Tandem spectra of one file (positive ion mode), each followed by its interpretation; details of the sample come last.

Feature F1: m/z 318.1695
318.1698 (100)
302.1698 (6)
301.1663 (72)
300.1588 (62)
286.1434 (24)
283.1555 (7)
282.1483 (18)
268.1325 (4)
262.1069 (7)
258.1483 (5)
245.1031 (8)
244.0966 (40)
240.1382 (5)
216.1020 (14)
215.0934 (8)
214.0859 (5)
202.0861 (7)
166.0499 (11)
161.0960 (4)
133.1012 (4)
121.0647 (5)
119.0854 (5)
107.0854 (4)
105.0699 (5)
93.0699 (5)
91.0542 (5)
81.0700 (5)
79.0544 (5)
Composition C18H24NO4+; not identified further. Confidence 1.00. It comes off at 190 s.
Assigned peaks: m/z 79.0544 C6H7+ | m/z 81.0700 C6H9+ | m/z 91.0542 C7H7+ | m/z 93.0699 C7H9+ | m/z 105.0699 C8H9+ | m/z 107.0854 C8H11+ | m/z 119.0854 C9H11+ | m/z 121.0647 C8H9O+ | m/z 133.1012 C10H13+ | m/z 161.0960 C11H13O+ | m/z 166.0499 C8H8NO3+ | m/z 202.0861 C12H12NO2+ | m/z 214.0859 C13H12NO2+ | m/z 215.0934 C13H13NO2+• | m/z 216.1020 C13H14NO2+ | m/z 240.1382 C16H18NO+ | m/z 244.0966 C14H14NO3+ | m/z 258.1483 C16H20NO2+ | m/z 262.1069 C14H16NO4+ | m/z 268.1325 C17H18NO2+ | m/z 282.1483 C18H20NO2+ | m/z 286.1434 C17H20NO3+ | m/z 300.1588 C18H22NO3+ | m/z 301.1663 C18H23NO3+• | m/z 318.1698 C18H24NO4+ precursor

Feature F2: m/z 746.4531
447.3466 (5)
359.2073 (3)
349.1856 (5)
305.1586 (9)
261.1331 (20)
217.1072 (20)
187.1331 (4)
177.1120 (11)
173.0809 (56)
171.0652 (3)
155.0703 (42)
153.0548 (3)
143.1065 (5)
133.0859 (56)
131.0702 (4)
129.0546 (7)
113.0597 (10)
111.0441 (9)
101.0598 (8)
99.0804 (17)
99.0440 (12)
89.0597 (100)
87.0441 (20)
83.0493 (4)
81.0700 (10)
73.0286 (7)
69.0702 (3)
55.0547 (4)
Ion C34H68NO16+, likely [M+NH4]+ of C34H64O16; structure open. Confidence 0.95. It comes off at 192 s.
Assigned peaks: m/z 73.0286 C3H5O2+ | m/z 81.0700 C6H9+ | m/z 83.0493 C5H7O+ | m/z 87.0441 C4H7O2+ | m/z 89.0597 C4H9O2+ | m/z 99.0440 C5H7O2+ | m/z 99.0804 C6H11O+ | m/z 101.0598 C5H9O2+ | m/z 111.0441 C6H7O2+ | m/z 113.0597 C6H9O2+ | m/z 129.0546 C6H9O3+ | m/z 131.0702 C6H11O3+ | m/z 133.0859 C6H13O3+ | m/z 143.1065 C8H15O2+ | m/z 155.0703 C8H11O3+ | m/z 173.0809 C8H13O4+ | m/z 177.1120 C8H17O4+ | m/z 217.1072 C10H17O5+ | m/z 261.1331 C12H21O6+ | m/z 305.1586 C14H25O7+ | m/z 349.1856 C16H29O8+

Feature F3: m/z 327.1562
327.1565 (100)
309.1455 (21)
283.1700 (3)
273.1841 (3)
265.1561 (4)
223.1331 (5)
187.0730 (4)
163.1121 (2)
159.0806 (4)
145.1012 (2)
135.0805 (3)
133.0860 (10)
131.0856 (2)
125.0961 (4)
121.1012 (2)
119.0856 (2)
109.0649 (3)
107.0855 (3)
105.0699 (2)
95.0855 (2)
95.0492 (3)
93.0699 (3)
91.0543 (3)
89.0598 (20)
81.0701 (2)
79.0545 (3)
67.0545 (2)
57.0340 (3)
Ion C18H24NaO4+, likely [M+Na]+ of C18H24O4; structure open. Confidence 0.99. It comes off at 193 s.
Assigned peaks: m/z 57.0340 C3H5O+ | m/z 67.0545 C5H7+ | m/z 79.0545 C6H7+ | m/z 81.0701 C6H9+ | m/z 91.0543 C7H7+ | m/z 93.0699 C7H9+ | m/z 95.0492 C6H7O+ | m/z 95.0855 C7H11+ | m/z 105.0699 C8H9+ | m/z 107.0855 C8H11+ | m/z 109.0649 C7H9O+ | m/z 119.0856 C9H11+ | m/z 121.1012 C9H13+ | m/z 125.0961 C8H13O+ | m/z 131.0856 C10H11+ | m/z 135.0805 C9H11O+ | m/z 145.1012 C11H13+ | m/z 159.0806 C11H11O+ | m/z 163.1121 C11H15O+ | m/z 187.0730 C10H12NaO2+ | m/z 223.1331 C13H19O3+ | m/z 265.1561 C17H22NaO+ | m/z 309.1455 C18H22NaO3+ | m/z 327.1565 C18H24NaO4+ precursor

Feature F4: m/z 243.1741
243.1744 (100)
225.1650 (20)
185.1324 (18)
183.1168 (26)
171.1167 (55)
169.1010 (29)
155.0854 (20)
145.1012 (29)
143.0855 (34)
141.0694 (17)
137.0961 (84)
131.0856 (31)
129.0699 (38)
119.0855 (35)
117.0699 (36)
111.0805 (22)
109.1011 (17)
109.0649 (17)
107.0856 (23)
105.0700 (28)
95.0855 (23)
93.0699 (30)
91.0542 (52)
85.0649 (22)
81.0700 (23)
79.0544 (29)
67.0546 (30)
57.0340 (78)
Composition C17H23O+; not identified further. Confidence 0.99. It comes off at 194 s.
Assigned peaks: m/z 57.0340 C3H5O+ | m/z 67.0546 C5H7+ | m/z 79.0544 C6H7+ | m/z 81.0700 C6H9+ | m/z 85.0649 C5H9O+ | m/z 91.0542 C7H7+ | m/z 93.0699 C7H9+ | m/z 95.0855 C7H11+ | m/z 105.0700 C8H9+ | m/z 107.0856 C8H11+ | m/z 109.0649 C7H9O+ | m/z 109.1011 C8H13+ | m/z 111.0805 C7H11O+ | m/z 117.0699 C9H9+ | m/z 119.0855 C9H11+ | m/z 129.0699 C10H9+ | m/z 131.0856 C10H11+ | m/z 137.0961 C9H13O+ | m/z 141.0694 C11H9+ | m/z 143.0855 C11H11+ | m/z 145.1012 C11H13+ | m/z 155.0854 C12H11+ | m/z 169.1010 C13H13+ | m/z 171.1167 C13H15+ | m/z 183.1168 C14H15+ | m/z 185.1324 C14H17+ | m/z 243.1744 C17H23O+ precursor

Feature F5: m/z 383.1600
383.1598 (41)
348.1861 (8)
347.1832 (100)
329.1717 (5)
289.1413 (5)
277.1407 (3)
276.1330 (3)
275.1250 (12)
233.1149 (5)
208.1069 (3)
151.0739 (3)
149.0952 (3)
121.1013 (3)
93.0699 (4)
Ion C18H29ClNaO5+, likely [M+Na]+ of C18H29ClO5; structure open. Confidence 0.90. It comes off at 195 s.
Assigned peaks: m/z 93.0699 C7H9+ | m/z 233.1149 C12H18NaO3+ | m/z 275.1250 C14H20NaO4+ | m/z 289.1413 C15H22NaO4+ | m/z 347.1832 C18H28NaO5+ | m/z 383.1598 C18H29ClNaO5+ precursor

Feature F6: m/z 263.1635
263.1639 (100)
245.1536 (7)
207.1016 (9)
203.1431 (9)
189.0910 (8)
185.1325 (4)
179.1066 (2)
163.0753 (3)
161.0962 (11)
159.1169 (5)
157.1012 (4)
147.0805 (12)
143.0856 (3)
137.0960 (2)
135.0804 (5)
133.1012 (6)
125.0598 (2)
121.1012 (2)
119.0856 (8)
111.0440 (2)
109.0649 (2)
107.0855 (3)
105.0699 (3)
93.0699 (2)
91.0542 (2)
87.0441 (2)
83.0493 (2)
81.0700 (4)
Level 3: related to the [M+H-H2O]+ ion of artemisinin, CC1CCC2C(C)C(=O)OC3OC4(C)CCC1C32OO4, with +CH2 -O (-1.9793 Da). 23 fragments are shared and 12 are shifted. Ion formula C16H23O3+. Treat the relationship as a lead only. It comes off at 197 s.
Assigned peaks: m/z 81.0700 C6H9+ | m/z 91.0542 C7H7+ | m/z 93.0699 C7H9+ | m/z 105.0699 C8H9+ | m/z 107.0855 C8H11+ | m/z 109.0649 C7H9O+ | m/z 119.0856 C9H11+ | m/z 121.1012 C9H13+ | m/z 133.1012 C10H13+ | m/z 135.0804 C9H11O+ | m/z 143.0856 C11H11+ | m/z 147.0805 C10H11O+ | m/z 157.1012 C12H13+ | m/z 159.1169 C12H15+ | m/z 161.0962 C11H13O+ | m/z 179.1066 C11H15O2+ | m/z 185.1325 C14H17+ | m/z 189.0910 C12H13O2+ | m/z 203.1431 C14H19O+ | m/z 207.1016 C12H15O3+ | m/z 245.1536 C16H21O2+ | m/z 263.1639 C16H23O3+ precursor

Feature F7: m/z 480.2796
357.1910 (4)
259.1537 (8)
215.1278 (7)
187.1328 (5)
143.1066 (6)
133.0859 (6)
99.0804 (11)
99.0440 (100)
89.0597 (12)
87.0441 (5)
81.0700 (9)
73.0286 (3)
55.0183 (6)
Ion C22H42NO10+, likely [M+NH4]+ of C22H38O10; structure open. Confidence 0.98. It comes off at 199 s.
Assigned peaks: m/z 55.0183 C3H3O+ | m/z 81.0700 C6H9+ | m/z 87.0441 C4H7O2+ | m/z 89.0597 C4H9O2+ | m/z 99.0440 C5H7O2+ | m/z 99.0804 C6H11O+ | m/z 133.0859 C6H13O3+ | m/z 143.1066 C8H15O2+ | m/z 187.1328 C10H19O3+ | m/z 215.1278 C11H19O4+ | m/z 259.1537 C13H23O5+

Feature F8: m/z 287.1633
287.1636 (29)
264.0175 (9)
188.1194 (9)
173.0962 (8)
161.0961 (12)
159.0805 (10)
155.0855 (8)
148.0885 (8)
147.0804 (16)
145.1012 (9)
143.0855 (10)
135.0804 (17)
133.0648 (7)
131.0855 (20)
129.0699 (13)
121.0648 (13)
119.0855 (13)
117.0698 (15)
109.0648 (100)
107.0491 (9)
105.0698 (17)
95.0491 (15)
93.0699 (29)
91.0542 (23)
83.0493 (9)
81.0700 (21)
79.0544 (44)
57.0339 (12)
Composition C18H23O3+; not identified further. Confidence 0.99. It comes off at 200 s.
Assigned peaks: m/z 57.0339 C3H5O+ | m/z 79.0544 C6H7+ | m/z 81.0700 C6H9+ | m/z 83.0493 C5H7O+ | m/z 91.0542 C7H7+ | m/z 93.0699 C7H9+ | m/z 95.0491 C6H7O+ | m/z 105.0698 C8H9+ | m/z 107.0491 C7H7O+ | m/z 109.0648 C7H9O+ | m/z 117.0698 C9H9+ | m/z 119.0855 C9H11+ | m/z 121.0648 C8H9O+ | m/z 129.0699 C10H9+ | m/z 131.0855 C10H11+ | m/z 133.0648 C9H9O+ | m/z 135.0804 C9H11O+ | m/z 143.0855 C11H11+ | m/z 145.1012 C11H13+ | m/z 147.0804 C10H11O+ | m/z 155.0855 C12H11+ | m/z 159.0805 C11H11O+ | m/z 161.0961 C11H13O+ | m/z 173.0962 C12H13O+ | m/z 287.1636 C18H23O3+ precursor

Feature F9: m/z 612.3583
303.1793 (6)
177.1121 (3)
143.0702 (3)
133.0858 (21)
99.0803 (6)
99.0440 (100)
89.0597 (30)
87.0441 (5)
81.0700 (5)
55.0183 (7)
Ion C28H54NO13+, likely [M+NH4]+ of C28H50O13; structure open. Class: Carboxylic acids and derivatives. Confidence 0.98. It comes off at 201 s.
Assigned peaks: m/z 55.0183 C3H3O+ | m/z 81.0700 C6H9+ | m/z 87.0441 C4H7O2+ | m/z 89.0597 C4H9O2+ | m/z 99.0440 C5H7O2+ | m/z 99.0803 C6H11O+ | m/z 133.0858 C6H13O3+ | m/z 303.1793 C15H27O6+

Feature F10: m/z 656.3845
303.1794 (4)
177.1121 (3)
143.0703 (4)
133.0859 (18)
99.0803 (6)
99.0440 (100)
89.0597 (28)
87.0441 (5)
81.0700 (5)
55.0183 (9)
Ion C30H58NO14+, likely [M+NH4]+ of C30H54O14; structure open. Class: Carboxylic acids and derivatives. Confidence 0.98. It comes off at 201 s.
Assigned peaks: m/z 55.0183 C3H3O+ | m/z 81.0700 C6H9+ | m/z 87.0441 C4H7O2+ | m/z 89.0597 C4H9O2+ | m/z 99.0440 C5H7O2+ | m/z 99.0803 C6H11O+ | m/z 133.0859 C6H13O3+ | m/z 303.1794 C15H27O6+

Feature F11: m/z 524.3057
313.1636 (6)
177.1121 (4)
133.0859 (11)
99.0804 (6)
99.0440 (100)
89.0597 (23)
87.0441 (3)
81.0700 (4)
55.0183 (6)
Ion C24H46NO11+, likely [M+NH4]+ of C24H42O11; structure open. Class: Organooxygen compounds. Confidence 0.96. It comes off at 202 s.
Assigned peaks: m/z 55.0183 C3H3O+ | m/z 81.0700 C6H9+ | m/z 89.0597 C4H9O2+ | m/z 99.0440 C5H7O2+ | m/z 99.0804 C6H11O+ | m/z 133.0859 C6H13O3+ | m/z 177.1121 C8H17O4+

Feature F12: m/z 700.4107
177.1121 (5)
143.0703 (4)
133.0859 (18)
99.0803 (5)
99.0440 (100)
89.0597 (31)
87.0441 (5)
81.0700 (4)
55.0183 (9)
Ion C32H62NO15+, likely [M+NH4]+ of C32H58O15; structure open. Class: Carboxylic acids and derivatives. Confidence 0.99. It comes off at 203 s.
Assigned peaks: m/z 55.0183 C3H3O+ | m/z 81.0700 C6H9+ | m/z 87.0441 C4H7O2+ | m/z 89.0597 C4H9O2+ | m/z 99.0440 C5H7O2+ | m/z 99.0803 C6H11O+ | m/z 133.0859 C6H13O3+ | m/z 177.1121 C8H17O4+

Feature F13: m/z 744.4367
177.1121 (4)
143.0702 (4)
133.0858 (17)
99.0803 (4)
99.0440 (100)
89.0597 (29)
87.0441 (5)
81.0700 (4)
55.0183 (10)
Ion C34H66NO16+, likely [M+NH4]+ of C34H62O16; structure open. Confidence 0.99. It comes off at 203 s.
Assigned peaks: m/z 55.0183 C3H3O+ | m/z 87.0441 C4H7O2+ | m/z 89.0597 C4H9O2+ | m/z 99.0440 C5H7O2+ | m/z 99.0803 C6H11O+ | m/z 133.0858 C6H13O3+ | m/z 177.1121 C8H17O4+

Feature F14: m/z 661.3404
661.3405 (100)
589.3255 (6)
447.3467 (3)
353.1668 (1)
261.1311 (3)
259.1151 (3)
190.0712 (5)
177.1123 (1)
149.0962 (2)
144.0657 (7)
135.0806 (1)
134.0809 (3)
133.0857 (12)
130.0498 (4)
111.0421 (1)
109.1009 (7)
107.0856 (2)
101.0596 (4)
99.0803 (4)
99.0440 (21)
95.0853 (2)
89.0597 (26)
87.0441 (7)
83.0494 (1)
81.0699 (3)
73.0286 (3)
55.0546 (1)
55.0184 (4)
Ion C30H54NaO14+, likely [M+Na]+ of C30H54O14; structure open. Another ion of the same compound would help confirm this. Confidence 0.91. It comes off at 203 s.
Assigned peaks: m/z 55.0184 C3H3O+ | m/z 55.0546 C4H7+ | m/z 73.0286 C3H5O2+ | m/z 81.0699 C6H9+ | m/z 83.0494 C5H7O+ | m/z 87.0441 C4H7O2+ | m/z 89.0597 C4H9O2+ | m/z 95.0853 C7H11+ | m/z 99.0440 C5H7O2+ | m/z 99.0803 C6H11O+ | m/z 101.0596 C5H9O2+ | m/z 107.0856 C8H11+ | m/z 109.1009 C8H13+ | m/z 111.0421 C4H8NaO2+ | m/z 133.0857 C6H13O3+ | m/z 135.0806 C9H11O+ | m/z 149.0962 C10H13O+ | m/z 177.1123 C8H17O4+ | m/z 259.1151 C10H20NaO6+ | m/z 261.1311 C10H22NaO6+ | m/z 661.3405 C30H54NaO14+ precursor

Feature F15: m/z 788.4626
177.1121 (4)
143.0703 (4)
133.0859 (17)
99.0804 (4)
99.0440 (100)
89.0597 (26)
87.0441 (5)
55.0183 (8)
Ion C36H70NO17+, likely [M+NH4]+ of C36H66O17; structure open. Confidence 0.95. It comes off at 204 s.
Assigned peaks: m/z 55.0183 C3H3O+ | m/z 87.0441 C4H7O2+ | m/z 89.0597 C4H9O2+ | m/z 99.0440 C5H7O2+ | m/z 133.0859 C6H13O3+ | m/z 143.0703 C7H11O3+ | m/z 177.1121 C8H17O4+

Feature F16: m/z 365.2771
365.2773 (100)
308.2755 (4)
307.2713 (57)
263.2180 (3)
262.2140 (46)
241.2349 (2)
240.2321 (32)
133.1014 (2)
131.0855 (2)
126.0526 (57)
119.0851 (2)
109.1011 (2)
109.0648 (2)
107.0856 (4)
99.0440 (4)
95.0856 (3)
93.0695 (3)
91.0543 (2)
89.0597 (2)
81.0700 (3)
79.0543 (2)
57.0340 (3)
Lauramidopropyl betaine, CCCCCCCCCCCC(=O)NCCC[N+](C)(C)CC(=O)[O-] or a close isomer (C19H38N2O3, [M+Na]+). Class: Carboxylic acids and derivatives. Confidence 0.91. It comes off at 205 s.
Assigned peaks: m/z 57.0340 C3H5O+ | m/z 81.0700 C6H9+ | m/z 91.0543 C7H7+ | m/z 93.0695 C7H9+ | m/z 95.0856 C7H11+ | m/z 99.0440 C5H7O2+ | m/z 107.0856 C8H11+ | m/z 109.1011 C8H13+ | m/z 126.0526 C4H9NNaO2+ | m/z 133.1014 C10H13+ | m/z 240.2321 C15H30NO+ | m/z 262.2140 C15H29NNaO+ | m/z 307.2713 C17H36N2NaO+ | m/z 365.2773 C19H38N2NaO3+ precursor
Ranked candidates for C19H38N2O3 [M+Na]+: Lauramidopropyl betaine, CCCCCCCCCCCC(=O)NCCC[N+](C)(C)CC(=O)[O-] (91%) | not listed (9%)

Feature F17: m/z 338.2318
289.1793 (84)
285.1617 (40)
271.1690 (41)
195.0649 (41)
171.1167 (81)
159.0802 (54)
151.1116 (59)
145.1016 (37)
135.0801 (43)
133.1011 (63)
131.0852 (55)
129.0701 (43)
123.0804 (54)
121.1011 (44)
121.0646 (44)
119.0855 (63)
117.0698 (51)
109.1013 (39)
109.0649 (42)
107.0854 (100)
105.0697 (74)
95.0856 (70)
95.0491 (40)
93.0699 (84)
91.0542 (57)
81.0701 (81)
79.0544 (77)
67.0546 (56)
Composition C19H32NO4+; not identified further. Confidence 1.00. It comes off at 217 s.
Assigned peaks: m/z 67.0546 C5H7+ | m/z 79.0544 C6H7+ | m/z 81.0701 C6H9+ | m/z 91.0542 C7H7+ | m/z 93.0699 C7H9+ | m/z 95.0491 C6H7O+ | m/z 95.0856 C7H11+ | m/z 105.0697 C8H9+ | m/z 107.0854 C8H11+ | m/z 109.0649 C7H9O+ | m/z 109.1013 C8H13+ | m/z 117.0698 C9H9+ | m/z 119.0855 C9H11+ | m/z 121.0646 C8H9O+ | m/z 121.1011 C9H13+ | m/z 123.0804 C8H11O+ | m/z 129.0701 C10H9+ | m/z 131.0852 C10H11+ | m/z 133.1011 C10H13+ | m/z 135.0801 C9H11O+ | m/z 145.1016 C11H13+ | m/z 151.1116 C10H15O+ | m/z 159.0802 C11H11O+ | m/z 171.1167 C13H15+ | m/z 195.0649 C10H11O4+ | m/z 271.1690 C18H23O2+ | m/z 289.1793 C18H25O3+

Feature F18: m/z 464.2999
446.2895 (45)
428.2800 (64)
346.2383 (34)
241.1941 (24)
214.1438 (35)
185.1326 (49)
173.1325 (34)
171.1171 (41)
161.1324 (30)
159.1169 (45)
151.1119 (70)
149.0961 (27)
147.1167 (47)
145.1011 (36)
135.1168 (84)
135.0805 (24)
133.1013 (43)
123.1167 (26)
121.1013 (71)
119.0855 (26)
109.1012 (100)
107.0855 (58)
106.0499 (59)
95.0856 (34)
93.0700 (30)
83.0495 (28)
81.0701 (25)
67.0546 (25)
Composition C26H42NO6+; not identified further. Confidence 1.00. It comes off at 227 s.
Assigned peaks: m/z 67.0546 C5H7+ | m/z 81.0701 C6H9+ | m/z 83.0495 C5H7O+ | m/z 93.0700 C7H9+ | m/z 95.0856 C7H11+ | m/z 106.0499 C3H8NO3+ | m/z 107.0855 C8H11+ | m/z 109.1012 C8H13+ | m/z 119.0855 C9H11+ | m/z 121.1013 C9H13+ | m/z 123.1167 C9H15+ | m/z 133.1013 C10H13+ | m/z 135.0805 C9H11O+ | m/z 135.1168 C10H15+ | m/z 145.1011 C11H13+ | m/z 147.1167 C11H15+ | m/z 149.0961 C10H13O+ | m/z 151.1119 C10H15O+ | m/z 159.1169 C12H15+ | m/z 161.1324 C12H17+ | m/z 171.1171 C13H15+ | m/z 173.1325 C13H17+ | m/z 185.1326 C14H17+ | m/z 214.1438 C11H20NO3+ | m/z 241.1941 C18H25+ | m/z 346.2383 C21H32NO3+ | m/z 428.2800 C26H38NO4+ | m/z 446.2895 C26H40NO5+

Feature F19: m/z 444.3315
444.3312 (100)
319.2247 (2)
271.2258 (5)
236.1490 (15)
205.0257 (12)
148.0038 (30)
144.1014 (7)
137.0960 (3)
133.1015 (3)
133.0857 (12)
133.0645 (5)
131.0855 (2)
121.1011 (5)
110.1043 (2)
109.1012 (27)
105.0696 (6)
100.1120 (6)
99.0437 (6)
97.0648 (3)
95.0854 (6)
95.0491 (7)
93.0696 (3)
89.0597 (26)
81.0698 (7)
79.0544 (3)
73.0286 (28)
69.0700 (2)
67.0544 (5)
lyso-DGTS or lyso-DGTA betaine lipid; LDGTS 14:1; C24H45NO6; [M+H]+. The chain is known only by its carbons and double bonds. It comes off at 228 s.
Assigned peaks: m/z 67.0544 C5H7+ | m/z 69.0700 C5H9+ | m/z 73.0286 C3H5O2+ | m/z 79.0544 C6H7+ | m/z 81.0698 C6H9+ | m/z 93.0696 C7H9+ | m/z 95.0491 C6H7O+ | m/z 95.0854 C7H11+ | m/z 97.0648 C6H9O+ | m/z 99.0437 C5H7O2+ | m/z 100.1120 C6H14N+ | m/z 105.0696 C8H9+ | m/z 109.1012 C8H13+ | m/z 121.1011 C9H13+ | m/z 131.0855 C10H11+ | m/z 133.0645 C9H9O+ | m/z 133.1015 C10H13+ | m/z 137.0960 C9H13O+ | m/z 144.1014 C7H14NO2+ | m/z 236.1490 C10H22NO5+ | m/z 271.2258 C16H31O3+ | m/z 444.3312 C24H46NO6+ precursor

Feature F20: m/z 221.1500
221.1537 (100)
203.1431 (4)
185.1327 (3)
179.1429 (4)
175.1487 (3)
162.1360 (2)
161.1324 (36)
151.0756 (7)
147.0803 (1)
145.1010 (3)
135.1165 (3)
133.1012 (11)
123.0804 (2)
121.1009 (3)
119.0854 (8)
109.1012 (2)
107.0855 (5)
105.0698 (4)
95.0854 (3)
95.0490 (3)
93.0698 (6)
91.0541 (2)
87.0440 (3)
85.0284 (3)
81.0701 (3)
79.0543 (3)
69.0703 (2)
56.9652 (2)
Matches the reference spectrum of 5-Dodecanolide. Formula C12H22O2, ion [M+Na]+, structure C1CCC(=O)OC1CCCCCCC. Stereochemistry is not determined. Class: Lactones. It comes off at 230 s.
Assigned peaks: m/z 69.0703 C5H9+ | m/z 81.0701 C6H9+ | m/z 85.0284 C4H5O2+ | m/z 93.0698 C7H9+ | m/z 95.0854 C7H11+ | m/z 105.0698 C8H9+ | m/z 107.0855 C8H11+ | m/z 109.1012 C8H13+ | m/z 119.0854 C9H11+ | m/z 121.1009 C9H13+ | m/z 123.0804 C8H11O+ | m/z 133.1012 C10H13+ | m/z 135.1165 C10H15+ | m/z 161.1324 C12H17+ | m/z 179.1429 C12H19O+ | m/z 221.1537 C12H22NaO2+ precursor

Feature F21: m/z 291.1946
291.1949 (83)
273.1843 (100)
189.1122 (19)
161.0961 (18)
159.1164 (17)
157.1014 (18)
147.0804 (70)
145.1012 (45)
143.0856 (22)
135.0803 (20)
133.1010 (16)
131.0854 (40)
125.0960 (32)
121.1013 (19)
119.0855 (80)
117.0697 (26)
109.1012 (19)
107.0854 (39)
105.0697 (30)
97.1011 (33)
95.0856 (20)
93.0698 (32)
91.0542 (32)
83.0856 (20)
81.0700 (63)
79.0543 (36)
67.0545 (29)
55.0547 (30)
Level 3: related to FA 18:4;O, with -H2 (-2.0157 Da). 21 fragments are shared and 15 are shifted. That gives C18H26O3 ([M+H]+). Likely change: two fewer hydrogens (one more ring or double bond). The formula is firmer than the structure. It comes off at 240 s.
Assigned peaks: m/z 55.0547 C4H7+ | m/z 67.0545 C5H7+ | m/z 79.0543 C6H7+ | m/z 81.0700 C6H9+ | m/z 83.0856 C6H11+ | m/z 91.0542 C7H7+ | m/z 93.0698 C7H9+ | m/z 95.0856 C7H11+ | m/z 97.1011 C7H13+ | m/z 105.0697 C8H9+ | m/z 107.0854 C8H11+ | m/z 109.1012 C8H13+ | m/z 117.0697 C9H9+ | m/z 119.0855 C9H11+ | m/z 121.1013 C9H13+ | m/z 125.0960 C8H13O+ | m/z 131.0854 C10H11+ | m/z 133.1010 C10H13+ | m/z 135.0803 C9H11O+ | m/z 143.0856 C11H11+ | m/z 145.1012 C11H13+ | m/z 147.0804 C10H11O+ | m/z 157.1014 C12H13+ | m/z 159.1164 C12H15+ | m/z 161.0961 C11H13O+ | m/z 273.1843 C18H25O2+ | m/z 291.1949 C18H27O3+ precursor

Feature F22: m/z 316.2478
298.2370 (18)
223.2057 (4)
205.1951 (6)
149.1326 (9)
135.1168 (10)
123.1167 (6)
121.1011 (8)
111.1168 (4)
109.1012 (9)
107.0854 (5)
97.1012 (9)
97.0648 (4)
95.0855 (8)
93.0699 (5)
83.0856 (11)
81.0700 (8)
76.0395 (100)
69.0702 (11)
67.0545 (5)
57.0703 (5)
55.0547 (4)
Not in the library, but it fragments like 3-hydroxyhexadecanoyl glycine (CCCCCCCCCCCCCC(O)CC(=O)NCC(=O)O) offset by -14.0157 = -CH2. 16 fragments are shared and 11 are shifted. Formula C17H33NO4, [M+H]+. Probably one CH2 fewer (demethylated form or lower homolog); the site is not known. It comes off at 251 s.
Assigned peaks: m/z 55.0547 C4H7+ | m/z 57.0703 C4H9+ | m/z 67.0545 C5H7+ | m/z 69.0702 C5H9+ | m/z 76.0395 C2H6NO2+ | m/z 81.0700 C6H9+ | m/z 83.0856 C6H11+ | m/z 93.0699 C7H9+ | m/z 95.0855 C7H11+ | m/z 97.0648 C6H9O+ | m/z 97.1012 C7H13+ | m/z 107.0854 C8H11+ | m/z 109.1012 C8H13+ | m/z 111.1168 C8H15+ | m/z 121.1011 C9H13+ | m/z 123.1167 C9H15+ | m/z 135.1168 C10H15+ | m/z 149.1326 C11H17+ | m/z 205.1951 C15H25+ | m/z 223.2057 C15H27O+ | m/z 298.2370 C17H32NO3+

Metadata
Source given for the study: environmental samples
MS platform: Q Exactive
Preparation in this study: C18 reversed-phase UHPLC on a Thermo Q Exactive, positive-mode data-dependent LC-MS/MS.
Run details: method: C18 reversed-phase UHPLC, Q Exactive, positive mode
Data set: EMP 500 Metabolomics
